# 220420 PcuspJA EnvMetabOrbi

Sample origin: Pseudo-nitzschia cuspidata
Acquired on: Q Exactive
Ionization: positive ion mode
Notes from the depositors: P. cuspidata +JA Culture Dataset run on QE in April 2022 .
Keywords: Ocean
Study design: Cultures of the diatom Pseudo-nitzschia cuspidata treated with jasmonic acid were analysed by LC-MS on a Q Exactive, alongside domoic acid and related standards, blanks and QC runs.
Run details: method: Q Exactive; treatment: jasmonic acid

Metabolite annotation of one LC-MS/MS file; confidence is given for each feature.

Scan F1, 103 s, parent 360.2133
strong (>30%): 360.2134 [C16H30N3O6+ (precursor)] 172.0970 [C8H14NO3+] 158.0814 [C7H12NO3+]
medium (5-30%): 342.2027 [C16H28N3O5+] 186.1127 [C9H16NO3+] 154.0865 [C8H12NO2+] 140.0707 [C7H10NO2+] 115.0391 [C5H7O3+]
weak (<5%): 343.1866 [C16H27N2O6+] 328.1872 [C15H26N3O5+] 310.1771 260.1971 [C12H26N3O3+] 243.1709 [C12H23N2O3+] 229.1548 [C11H21N2O3+] 203.1400 112.0395 [C5H6NO2+] 86.0968 84.0447
Annotation?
The ion is C16H30N3O6+. Class: Carboxylic acids and derivatives.

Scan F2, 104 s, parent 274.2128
strong (>30%): 157.1338 [C8H17N2O+] 129.1024 [C6H13N2O+] 86.0966 [C5H12N+] 84.0810 [C5H10N+]
medium (5-30%): 274.2128 [C13H28N3O3+ (precursor)] 257.1865 [C13H25N2O3+] 185.1290 [C9H17N2O2+] 161.0923 [C6H13N2O3+] 143.1182 [C7H15N2O+] 85.0287 [C4H5O2+]
weak (<5%): 215.0922 175.1081 175.0758 171.1127 [C8H15N2O2+] 146.1177 [C7H16NO2+] 144.0662 104.0707 101.1075
What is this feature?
Ion C13H28N3O3+, likely [M+H]+ of C13H27N3O3; structure open. Class: Carboxylic acids and derivatives.

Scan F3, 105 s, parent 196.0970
strong (>30%): 137.0599 [C8H9O2+] 136.0759 [C8H10NO+]
medium (5-30%): 196.0970 [C10H14NO3+ (precursor)] 179.0705 [C10H11O3+] 147.0442 [C9H7O2+] 134.0894 119.0493 [C8H7O+] 117.0548 91.0544 [C7H7+] 90.0632 89.0599 87.0443
weak (<5%): 178.0861 164.0708 147.0642 133.0860 119.0705 75.0443
What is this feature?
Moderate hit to Tyrosine methyl ester, COC(=O)C(N)Cc1ccc(O)cc1; C10H13NO3 as [M+H]+. The formula is firmer than the structure. Compound class: Organic acids and derivatives > Carboxylic acids and derivatives.

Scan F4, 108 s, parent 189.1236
strong (>30%): 143.1181 [C7H15N2O+] 132.1021 [C6H14NO2+] 86.0966 [C5H12N+]
weak (<5%): 189.1256 [C8H17N2O3+ (precursor)] 171.1138 156.0895 155.0816 129.0546 125.0599 114.0376 113.0600 111.0808 111.0443 101.0597 97.0651 97.0286 83.0493
What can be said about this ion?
Ion C8H17N2O3+, likely [M+H]+ of C8H16N2O3; structure open. Class: Carboxylic acids and derivatives.
Ranked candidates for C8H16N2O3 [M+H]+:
Gly-Ile, CCC(C)C(NC(=O)CN)C(=O)O (0.16)
Gly-Leu, CC(C)CC(NC(=O)CN)C(=O)O (0.12)
something else (0.72)

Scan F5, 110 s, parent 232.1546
strong (>30%): 232.1545 [C11H22NO4+ (precursor)] 85.0286 [C4H5O2+]
medium (5-30%): 173.0811 [C8H13O4+] 99.0442 [C5H7O2+]
weak (<5%): 158.1179 144.1021 140.0708 126.0549 115.0756 87.1000 86.0967
What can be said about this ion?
Level 3: CAR 4:0 | C11H21NO4 | [M+H]+.

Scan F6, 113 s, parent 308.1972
strong (>30%): 308.1955 [C16H26N3O3+ (precursor)] 161.1287 [C7H17N2O2+] 144.1021 [C7H14NO2+] 129.1024 [C6H13N2O+] 120.0809 [C8H10N+] 84.0810 [C5H10N+]
medium (5-30%): 291.1705 [C16H23N2O3+] 290.1866 [C16H24N3O2+] 184.0972 [C9H14NO3+] 84.0445 [C4H6NO+]
weak (<5%): 276.1708 276.1442 231.1495 [C14H19N2O+] 144.0658 142.0869 138.0547 [C7H8NO2+] 122.0716 86.0966
What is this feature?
Ion C16H26N3O3+, likely [M+H]+ of C16H25N3O3; structure open. Class: Carboxylic acids and derivatives.
Ranked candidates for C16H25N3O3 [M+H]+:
COC(=O)C(CCCCN)NC(=O)C(N)Cc1ccccc1 (in silico) (0.16)
something else (0.84)

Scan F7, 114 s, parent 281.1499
strong (>30%): 136.0759 [C8H10NO+]
medium (5-30%): 281.1525 [C14H21N2O4+ (precursor)] 263.1649 249.1351 163.1119 150.0552 123.0793 122.0713 119.0494 [C8H7O+]
weak (<5%): 263.1386 [C14H19N2O3+] 263.1082 245.1294 235.1452 [C13H19N2O2+] 182.0814 121.0649 [C8H9O+] 104.0530 101.0598 91.0543 [C7H7+]
Best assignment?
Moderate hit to Tyrosyl-Valine, CC(C)C(NC(=O)C(N)Cc1ccc(O)cc1)C(=O)O; C14H20N2O4 as [M+H]+. The formula is firmer than the structure. Class: Organic acids and derivatives / Carboxylic acids and derivatives.

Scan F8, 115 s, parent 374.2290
strong (>30%): 374.2282 [C17H32N3O6+ (precursor)]
medium (5-30%): 257.1859 [C13H25N2O3+] 243.1705 [C12H23N2O3+] 186.1127 [C9H16NO3+] 172.0970 [C8H14NO3+] 161.1286 [C7H17N2O2+] 154.0864 [C8H12NO2+] 115.0392 [C5H7O3+] 86.0967 [C5H12N+]
weak (<5%): 356.2182 [C17H30N3O5+] 342.2080 274.2119 [C13H28N3O3+] 203.1391 [C9H19N2O3+] 162.1317 144.1019 [C7H14NO2+] 140.0706 [C7H10NO2+] 126.1278 [C8H16N+] 84.0809 [C5H10N+]
Annotation?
Ion C17H32N3O6+, likely [M+H]+ of C17H31N3O6; structure open. Class: Carboxylic acids and derivatives.

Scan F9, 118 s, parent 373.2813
strong (>30%): 185.1650 [C10H21N2O+] 161.1287 [C7H17N2O2+] 144.1021 [C7H14NO2+] 86.0966 [C5H12N+] 84.0810 [C5H10N+]
medium (5-30%): 373.2861 356.2282 274.2128 [C13H28N3O3+] 253.1658 225.1708 [C11H21N4O+] 213.1599 [C11H21N2O2+] 199.1807 [C11H23N2O+] 183.1495 [C10H19N2O+] 157.1087 [C6H13N4O+] 147.0764 [C5H11N2O3+] 130.0500 [C5H8NO3+] 129.1024 [C6H13N2O+] 112.0869 [C5H10N3+]
Which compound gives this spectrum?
Ion C18H37N4O4+, likely [M+H]+ of C18H36N4O4; structure open. Class: Polypeptides.

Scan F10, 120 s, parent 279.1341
strong (>30%): 202.1077 [C9H16NO4+] 170.0813 [C8H12NO3+] 136.0758 [C8H10NO+] 126.0551 [C6H8NO2+] 116.0707 [C5H10NO2+]
medium (5-30%): 279.1350 [C14H19N2O4+ (precursor)] 149.0235 [C8H5O3+] 128.0707 [C6H10NO2+] 111.0442 [C6H7O2+] 84.0446 [C4H6NO+]
weak (<5%): 262.1089 261.1239 234.1337 180.1111 152.0706 [C8H10NO2+] 119.0491 110.0603 91.0544
What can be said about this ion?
Ion C14H19N2O4+, likely [M+H]+ of C14H18N2O4; structure open. Class: Carboxylic acids and derivatives.
Ranked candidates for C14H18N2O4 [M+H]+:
tyrosyl-proline, NC(Cc1ccc(O)cc1)C(=O)N1CCCC1C(=O)O (0.19)
something else (0.81)

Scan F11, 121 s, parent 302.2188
strong (>30%): 302.2193 [C13H28N5O3+ (precursor)]
medium (5-30%): 285.1925 [C13H25N4O3+] 243.1708 [C12H23N2O3+] 242.1865 [C12H24N3O2+] 213.1600 [C11H21N2O2+] 185.1650 [C10H21N2O+] 157.1086 [C6H13N4O+] 112.0870 [C5H10N3+] 86.0966 [C5H12N+]
weak (<5%): 268.1660 226.1440 225.1720 [C11H21N4O+] 203.1396 [C9H19N2O3+] 146.1178 [C7H16NO2+] 140.0819 [C6H10N3O+] 115.0867 [C5H11N2O+] 102.0915 [C5H12NO+] 88.0758 [C4H10NO+]
Best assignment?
Ion C13H28N5O3+, likely [M+H]+ of C13H27N5O3; structure open. Class: Carboxylic acids and derivatives.

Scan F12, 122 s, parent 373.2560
strong (>30%): 373.2562 [C16H33N6O4+ (precursor)] 225.1714 [C11H21N4O+]
medium (5-30%): 356.2305 [C16H30N5O4+] 253.1661 [C12H21N4O2+] 183.1489 [C10H19N2O+] 157.1088 [C6H13N4O+] 112.0871 [C5H10N3+] 86.0966 [C5H12N+]
weak (<5%): 217.1545 [C10H21N2O3+] 210.1605 [C11H20N3O+] 185.1639 173.0928 [C7H13N2O3+] 147.0770 [C5H11N2O3+] 140.0817 [C6H10N3O+] 130.0502 [C5H8NO3+] 122.0711 [C6H8N3+] 115.0867 [C5H11N2O+] 88.0757 [C4H10NO+]
Best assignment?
Ion C16H33N6O4+, likely [M+H]+ of C16H32N6O4; structure open.

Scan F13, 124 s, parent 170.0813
strong (>30%): 128.0707 [C6H10NO2+] 111.0442 [C6H7O2+]
medium (5-30%): 170.0813 [C8H12NO3+ (precursor)] 152.0708 [C8H10NO2+] 124.0758 110.0603 [C6H8NO+] 98.0602 [C5H8NO+] 86.0602 84.0446 83.0493 [C5H7O+] 82.0653 [C5H8N+]
weak (<5%): 147.0256 138.0551 126.0551 125.0599 114.0554 100.0759 [C5H10NO+] 96.0445
Identity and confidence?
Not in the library, but it fragments like 2-Acetamidophenol (CC(=O)Nc1ccccc1O) offset by +18.0106 = +H2O. That gives C8H12NO3+. Probably water added: a hydrated form, or a less dehydrated ion of the same compound; the site is not known. The scaffold is a hypothesis. May be an in-source fragment of F10.

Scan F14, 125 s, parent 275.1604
strong (>30%): 162.0762 [C6H12NO4+] 86.0966 [C5H12N+]
medium (5-30%): 275.1621 [C12H23N2O5+ (precursor)] 175.1168 174.1124 [C8H16NO3+] 161.0921 [C6H13N2O3+] 158.1372 145.0688 144.0656 [C6H10NO3+] 143.0819 [C6H11N2O2+] 130.0500 [C5H8NO3+] 116.0706 [C5H10NO2+] 115.0867 [C5H11N2O+] 99.0442 [C5H7O2+] 87.0999 86.0600 [C4H8NO+] 84.0446 [C4H6NO+]
weak (<5%): 102.0552 [C4H8NO2+]
What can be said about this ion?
Ion C12H23N2O5+, likely [M+H]+ of C12H22N2O5; structure open. Class: Carboxylic acids and derivatives.

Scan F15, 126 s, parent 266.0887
strong (>30%): 266.0886 [C10H12N5O4+ (precursor)] 206.0674 [C8H8N5O2+] 188.0569 [C8H6N5O+] 162.0777 [C7H8N5+] 136.0620 [C5H6N5+]
medium (5-30%): 248.0772 [C10H10N5O3+] 220.0829 [C9H10N5O2+] 113.0234 [C5H5O3+]
weak (<5%): 234.0618 216.0515 [C9H6N5O2+] 199.0601 153.0550 135.0807 129.0550 127.0393 111.0444 86.0967 83.0495
What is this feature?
Ion C10H12N5O4+, likely [M+H]+ of C10H11N5O4; structure open. Class: Carboxylic acids and derivatives.

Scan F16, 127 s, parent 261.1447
strong (>30%): 132.1021 [C6H14NO2+] 118.0863 86.0966 [C5H12N+] 84.0446 [C4H6NO+]
medium (5-30%): 244.1182 [C11H18NO5+] 229.1185 215.1389 211.1079 198.1126 [C10H16NO3+] 170.1176 [C9H16NO2+] 169.0976 167.0824 151.0865 144.0657 130.0500 [C5H8NO3+] 125.0712 110.0603 102.0550 [C4H8NO2+]
Identity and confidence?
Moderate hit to gamma-Glutamylleucine, C(N)(CCC(=O)NC(CC(C)C)C(=O)O)C(=O)O; C11H20N2O5 as [M+H]+. The formula is firmer than the structure. Class: Organic acids and derivatives / Carboxylic acids and derivatives.

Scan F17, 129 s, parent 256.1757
strong (>30%): 239.1492 [C10H23O6+] 133.0861 89.0599 [C4H9O2+]
medium (5-30%): 177.1124 [C8H17O4+] 151.0966 [C6H15O4+]
weak (<5%): 238.1118 195.1232 [C8H19O5+] 107.0705 87.0442
What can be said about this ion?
pentaethylene glycol, OCCOCCOCCOCCOCCO; C10H22O6, [M+NH4]+. No standard was run. Class: Organooxygen compounds.
Ranked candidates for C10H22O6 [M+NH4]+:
pentaethylene glycol, OCCOCCOCCOCCOCCO (0.91)
something else (0.09)

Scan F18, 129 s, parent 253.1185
strong (>30%): 253.1189 [C12H17N2O4+ (precursor)] 166.0865 [C9H12NO2+] 120.0809 [C8H10N+]
medium (5-30%): 235.1086 [C12H15N2O3+] 207.1130 [C11H15N2O2+] 103.0392 [C4H7O3+]
weak (<5%): 221.0931 [C11H13N2O3+] 197.1171 196.0970 193.0988 162.0909 149.0599 137.0460 136.0759 [C8H10NO+] 133.0862 89.0598 [C4H9O2+] 87.0556 87.0441
Best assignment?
Ser-phe, NC(CO)C(=O)NC(Cc1ccccc1)C(=O)O or a close isomer (C12H16N2O4, [M+H]+). Class: Carboxylic acids and derivatives.
Ranked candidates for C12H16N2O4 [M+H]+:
Ser-phe, NC(CO)C(=O)NC(Cc1ccccc1)C(=O)O (0.90)
something else (0.10)

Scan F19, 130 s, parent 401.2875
strong (>30%): 401.2869 [C18H37N6O4+ (precursor)]
medium (5-30%): 285.1921 [C13H25N4O3+] 213.1597 [C11H21N2O2+] 185.1651 [C10H21N2O+] 172.1083 [C7H14N3O2+] 156.1134 [C7H14N3O+] 130.0864 [C6H12NO2+] 122.0714 [C6H8N3+] 86.0966 [C5H12N+]
weak (<5%): 384.2602 [C18H34N5O4+] 189.1601 [C9H21N2O2+] 189.1346 [C7H17N4O2+] 187.1079 [C8H15N2O3+] 183.1495 [C10H19N2O+] 147.1125 [C6H15N2O2+] 129.1017 [C6H13N2O+] 116.0704 [C5H10NO2+] 112.0870 [C5H10N3+]
What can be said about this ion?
Ion C18H37N6O4+, likely [M+H]+ of C18H36N6O4; structure open. Class: Polypeptides.

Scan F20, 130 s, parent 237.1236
strong (>30%): 237.1237 [C12H17N2O3+ (precursor)] 166.0864 [C9H12NO2+] 120.0809 [C8H10N+]
medium (5-30%): 219.1139 [C12H15N2O2+] 205.0977 [C11H13N2O2+] 191.1183 [C11H15N2O+] 179.0702 [C10H11O3+] 136.0758 [C8H10NO+]
weak (<5%): 196.0973 177.1029 [C10H13N2O+] 149.0596 147.0443 137.0601 135.0806 131.0491 119.0494 87.0444 86.0967 [C5H12N+]
Identity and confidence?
Ion C12H17N2O3+, likely [M+H]+ of C12H16N2O3; structure open. Class: Carboxylic acids and derivatives.
Ranked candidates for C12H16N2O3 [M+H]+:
Ala-phe, CC(N)C(=O)NC(Cc1ccccc1)C(=O)O (0.30)
something else (0.70)

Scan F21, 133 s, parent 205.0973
strong (>30%): 188.0708 [C11H10NO2+] 146.0602 [C9H8NO+]
medium (5-30%): 159.0918 [C10H11N2+] 144.0810 [C10H10N+] 118.0652 [C8H8N+]
weak (<5%): 205.0981 [C11H13N2O2+ (precursor)] 170.0601 [C11H8NO+] 160.0764 [C10H10NO+] 143.0723 132.0810 [C9H10N+] 130.0659 [C9H8N+] 113.0601
Best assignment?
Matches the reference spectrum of Tryptophan. Formula C11H12N2O2, ion [M+H]+, structure C(=O)(O)C(N)Cc1c[nH]c2ccccc12. Alternative with the same formula: O=C(O)CNCc1c[nH]c2ccccc12. (Indoles and derivatives)

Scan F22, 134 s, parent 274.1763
strong (>30%): 161.0922 [C6H13N2O3+] 144.0657 [C6H10NO3+] 86.0966 [C5H12N+]
medium (5-30%): 274.1748 [C12H24N3O4+ (precursor)] 257.1504 [C12H21N2O4+] 203.1394 [C9H19N2O3+] 185.1285 [C9H17N2O2+] 157.1337 [C8H17N2O+] 143.0816 [C6H11N2O2+] 132.1021 [C6H14NO2+] 115.0867 [C5H11N2O+] 99.0443 [C5H7O2+] 85.0286 [C4H5O2+] 84.0446 [C4H6NO+]
weak (<5%): 239.0913 131.1183 [C6H15N2O+] 116.0704 104.0709
Annotation?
Ion C12H24N3O4+, likely [M+H]+ of C12H23N3O4; structure open. Class: Carboxylic acids and derivatives.
Ranked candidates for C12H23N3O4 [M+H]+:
COC(=O)C(CCC(N)=O)NC(=O)C(N)CC(C)C (in silico) (0.13)
CCC(C)C(N)C(=O)NC(CCC(N)=O)C(=O)OC (in silico) (0.05)
something else (0.82)

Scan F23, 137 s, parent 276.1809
strong (>30%): 276.1813 [C13H26NO5+ (precursor)] 202.1076 [C9H16NO4+] 170.0814 85.0286 [C4H5O2+]
medium (5-30%): 241.1073 217.1073 [C10H17O5+] 212.0912 173.0809 [C8H13O4+] 159.0664 [C7H11O4+] 145.0498 [C6H9O4+] 141.0547 [C7H9O3+] 138.0551 [C7H8NO2+] 128.0708 [C6H10NO2+] 115.0755 [C6H11O2+] 113.0597 [C6H9O2+] 103.0390 [C4H7O3+] 96.0445 [C5H6NO+] 83.0604
Annotation?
Level 3: CAR 6:0;O | C13H25NO5 | [M+H]+.

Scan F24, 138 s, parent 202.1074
strong (>30%): 170.0813 [C8H12NO3+] 128.0707 [C6H10NO2+] 111.0442 [C6H7O2+]
medium (5-30%): 152.0708 [C8H10NO2+] 126.0551 [C6H8NO2+] 110.0602 [C6H8NO+] 98.0601 [C5H8NO+] 86.0602 [C4H8NO+] 84.0446 [C4H6NO+] 83.0494 [C5H7O+] 82.0654 [C5H8N+]
weak (<5%): 202.1073 [C9H16NO4+ (precursor)] 184.0970 142.0864 125.0599 124.0758 114.0554 100.0758
Annotation?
The ion is C9H16NO4+.

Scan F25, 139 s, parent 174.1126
strong (>30%): 174.1127 [C8H16NO3+ (precursor)] 142.0864 [C7H12NO2+] 88.0758 [C4H10NO+]
medium (5-30%): 114.0551 [C5H8NO2+]
weak (<5%): 142.0504 132.0656 114.0916 102.0548 100.0396 97.0649 87.0442 86.0603
Which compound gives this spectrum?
Ion C8H16NO3+, likely [M+H]+ of C8H15NO3; structure open.
Ranked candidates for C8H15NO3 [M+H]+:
3-methoxy-1-morpholin-4-ylpropan-1-one, COCCC(=O)N1CCOCC1 (0.45)
something else (0.55)

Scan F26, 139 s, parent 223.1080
strong (>30%): 166.0865 [C9H12NO2+] 120.0809 [C8H10N+ phenylalanine immonium]
medium (5-30%): 223.1094 [C11H15N2O3+ (precursor)] 177.1024 [C10H13N2O+] 149.0234
weak (<5%): 177.0550 149.0963 149.0600 [C9H9O2+] 146.0605 145.0861 136.0757 131.0852 131.0492 [C9H7O+] 117.0548 113.0599 113.0233 92.0576 91.0543
Identity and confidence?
Level 2: Glycyl-L-phenylalanine | C11H14N2O3 | [M+H]+ | NCC(=O)NC(Cc1ccccc1)C(=O)O. (Organic acids and derivatives / Carboxylic acids and derivatives)

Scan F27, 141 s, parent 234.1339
strong (>30%): 170.0813 [C8H12NO3+] 128.0707 [C6H10NO2+] 111.0442 [C6H7O2+]
medium (5-30%): 217.1074 [C10H17O5+] 202.1076 [C9H16NO4+] 199.0968 [C10H15O4+] 173.0809 [C8H13O4+] 155.0704 [C8H11O3+] 152.0707 [C8H10NO2+] 141.0546 [C7H9O3+] 136.0619 126.0552 [C6H8NO2+] 111.0807 [C7H11O+] 110.0602 [C6H8NO+] 101.0598 [C5H9O2+] 84.0446 [C4H6NO+] 83.0493 [C5H7O+] 82.0654 [C5H8N+]
What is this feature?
Ion C10H20NO5+, likely [M+H]+ of C10H19NO5; structure open.

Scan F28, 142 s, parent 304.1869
strong (>30%): 173.0923 [C7H13N2O3+] 145.0974 [C6H13N2O2+]
medium (5-30%): 304.1906 [C13H26N3O5+ (precursor)] 233.1501 [C10H21N2O4+] 215.1393 [C10H19N2O3+] 203.1393 [C9H19N2O3+] 187.1443 [C9H19N2O2+] 132.1021 [C6H14NO2+] 127.0867 [C6H11N2O+] 101.0710 [C4H9N2O+] 100.0758 [C5H10NO+] 86.0966 [C5H12N+]
weak (<5%): 286.1774 197.1283 111.1170 110.0602 84.0447 [C4H6NO+] 83.0605
Which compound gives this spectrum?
Ion C13H26N3O5+, likely [M+H]+ of C13H25N3O5; structure open. Class: Polypeptides.
Ranked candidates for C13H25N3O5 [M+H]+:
Ala-Thr-Leu, CC(C)CC(NC(=O)C(NC(=O)C(C)N)C(C)O)C(=O)O (0.10)
Thr-Ala-Leu, CC(C)CC(NC(=O)C(C)NC(=O)C(N)C(C)O)C(=O)O (0.06)
Ala-Thr-Ile, CCC(C)C(NC(=O)C(NC(=O)C(C)N)C(C)O)C(=O)O (0.04)
something else (0.80)

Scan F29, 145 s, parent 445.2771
strong (>30%): 445.2772 [C19H37N6O6+ (precursor)] 229.1551 [C11H21N2O3+]
medium (5-30%): 427.2686 410.2404 [C19H32N5O5+] 239.1396 [C12H19N2O3+] 211.1444 [C11H19N2O2+] 197.1285 [C10H17N2O2+] 184.1335 [C10H18NO2+] 172.1081 [C7H14N3O2+] 156.1133 [C7H14N3O+] 130.0863 [C6H12NO2+] 129.0661 [C5H9N2O2+] 116.0707 [C5H10NO2+] 86.0965 [C5H12N+] 84.0445 [C4H6NO+]
weak (<5%): 428.2509 [C19H34N5O6+] 129.1021 [C6H13N2O+] 122.0712 [C6H8N3+]
What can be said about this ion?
Ion C19H37N6O6+, likely [M+H]+ of C19H36N6O6; structure open.
